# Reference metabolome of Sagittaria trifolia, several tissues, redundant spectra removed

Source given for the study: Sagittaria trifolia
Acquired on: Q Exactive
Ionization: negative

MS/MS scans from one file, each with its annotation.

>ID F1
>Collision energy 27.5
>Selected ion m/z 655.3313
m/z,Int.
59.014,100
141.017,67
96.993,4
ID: Unassigned.

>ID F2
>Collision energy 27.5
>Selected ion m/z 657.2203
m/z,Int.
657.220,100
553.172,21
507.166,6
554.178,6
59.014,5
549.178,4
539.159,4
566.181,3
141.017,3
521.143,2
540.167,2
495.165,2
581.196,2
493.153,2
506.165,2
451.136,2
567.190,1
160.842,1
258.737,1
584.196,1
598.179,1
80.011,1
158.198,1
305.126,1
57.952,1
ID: Unknown.

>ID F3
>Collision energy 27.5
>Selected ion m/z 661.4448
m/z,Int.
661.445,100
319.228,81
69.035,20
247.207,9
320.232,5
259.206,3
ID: No annotation.

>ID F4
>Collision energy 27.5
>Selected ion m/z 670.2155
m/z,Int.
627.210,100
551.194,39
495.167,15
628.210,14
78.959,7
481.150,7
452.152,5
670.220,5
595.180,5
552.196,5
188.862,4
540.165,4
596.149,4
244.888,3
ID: Not annotated.

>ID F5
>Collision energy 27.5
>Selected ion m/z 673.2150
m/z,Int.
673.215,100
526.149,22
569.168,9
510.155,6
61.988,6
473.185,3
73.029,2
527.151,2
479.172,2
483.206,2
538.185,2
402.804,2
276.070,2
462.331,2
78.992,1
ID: No confident match or formula.

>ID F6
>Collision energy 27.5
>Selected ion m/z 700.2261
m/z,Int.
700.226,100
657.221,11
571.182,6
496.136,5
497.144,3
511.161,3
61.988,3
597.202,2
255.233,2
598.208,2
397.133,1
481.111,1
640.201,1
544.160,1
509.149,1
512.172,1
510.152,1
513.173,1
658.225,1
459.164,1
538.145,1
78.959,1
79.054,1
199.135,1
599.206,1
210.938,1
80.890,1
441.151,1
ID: Unknown.

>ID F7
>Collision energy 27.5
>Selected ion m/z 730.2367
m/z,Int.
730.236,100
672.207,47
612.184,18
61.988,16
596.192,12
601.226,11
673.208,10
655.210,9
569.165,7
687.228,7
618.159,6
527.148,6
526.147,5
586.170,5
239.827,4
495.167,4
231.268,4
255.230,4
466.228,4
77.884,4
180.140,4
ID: No confident match or formula.

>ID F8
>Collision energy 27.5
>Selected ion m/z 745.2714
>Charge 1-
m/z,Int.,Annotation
165.056,100,C9H9O3-
150.032,92,C8H6O3-•
195.066,90,C10H11O4-
387.145,26,C21H23O7-
583.218,22,C31H35O11-
122.037,14,C7H6O2-•
149.024,13,C8H5O3-
151.040,10,C8H7O3-
181.050,10,C9H9O4-
59.014,8,C2H3O2-
120.012,8,
166.027,8,
136.016,7,
180.043,7,
357.134,7,C20H21O6-
89.024,5,C3H5O3-
121.030,5,C7H5O2-
71.014,5,C3H3O2-
535.197,5,C30H31O9-
196.070,4,
166.059,4,
164.048,3,
ID: C37H45O16-; most likely C37H46O16 as [M-H]-. No structure assigned.

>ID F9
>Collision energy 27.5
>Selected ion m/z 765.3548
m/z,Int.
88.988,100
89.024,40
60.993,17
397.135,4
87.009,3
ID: Unassigned.

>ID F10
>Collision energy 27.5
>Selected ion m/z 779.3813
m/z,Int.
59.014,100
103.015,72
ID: No annotation.

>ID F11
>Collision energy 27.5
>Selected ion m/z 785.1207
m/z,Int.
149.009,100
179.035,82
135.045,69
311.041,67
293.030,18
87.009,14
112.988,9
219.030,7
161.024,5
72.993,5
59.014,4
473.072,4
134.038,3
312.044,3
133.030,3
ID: Not annotated.

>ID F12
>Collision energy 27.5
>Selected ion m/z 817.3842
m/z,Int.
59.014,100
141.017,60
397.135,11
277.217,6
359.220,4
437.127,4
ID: Not annotated.

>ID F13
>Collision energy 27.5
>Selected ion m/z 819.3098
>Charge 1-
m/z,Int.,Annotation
301.119,100,C16H17N2O4-
257.130,84,C15H17N2O2-
517.183,21,C25H29N2O10-
242.106,16,C14H14N2O2-•
214.124,13,C14H16NO-
136.077,11,C8H10NO-
241.098,7,C14H13N2O2-
122.061,6,C7H8NO-
190.051,5,C10H8NO3-
229.098,5,C13H13N2O2-
230.118,5,C14H16NO2-
59.014,4,
ID: Composition C41H47N4O14-; not identified further.

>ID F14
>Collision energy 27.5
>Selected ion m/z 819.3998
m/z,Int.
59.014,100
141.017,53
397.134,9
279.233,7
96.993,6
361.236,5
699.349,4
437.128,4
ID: No confident match or formula.

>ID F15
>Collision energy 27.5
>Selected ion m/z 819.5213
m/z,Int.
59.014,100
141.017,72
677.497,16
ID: No confident match or formula.

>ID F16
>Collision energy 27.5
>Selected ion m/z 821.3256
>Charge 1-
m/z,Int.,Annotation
666.230,100,C33H36N3O12-
698.256,96,C34H40N3O13-
59.014,32,C2H3O2-
134.061,27,C8H8NO-
71.014,15,C3H3O2-
307.110,14,C18H15N2O3-
789.292,13,
667.233,13,
771.283,13,
89.024,12,C3H5O3-
339.099,11,C18H15N2O5-
699.260,11,
295.109,11,C17H15N2O3-
321.089,10,C18H13N2O4-
293.092,9,
803.312,9,
101.024,9,C4H5O3-
253.098,8,
152.072,8,C8H10NO2-
122.061,8,C7H8NO-
267.114,8,C16H15N2O2-
188.072,8,C11H10NO2-
279.078,7,C16H11N2O3-
251.119,7,C16H15N2O-
279.112,6,
265.097,6,
620.224,6,C32H34N3O10-
106.066,6,C7H8N-
277.098,6,C17H13N2O2-
638.234,5,
648.216,5,
136.077,5,C8H10NO-
264.090,5,
292.086,5,
821.321,5,C41H49N4O14- precursor
278.103,5,C14H16NO5-
ID: C41H49N4O14-; most likely C41H50N4O14 as [M-H]-. No structure assigned.
Candidates for C41H50N4O14 [M-H]-, with the chance of each: 11% C=CC1=C(C)C(C(O)c2[nH]c(C3c4[nH]c(Cc5[nH]c(C=O)c(C)c5CCOC5OC(CO)C(O)C(O)C5O)c(C)c4C(=O)C3C(=O)OC)c(CCC(=O)O)c2C)NC1=O (in silico); 89% none of these
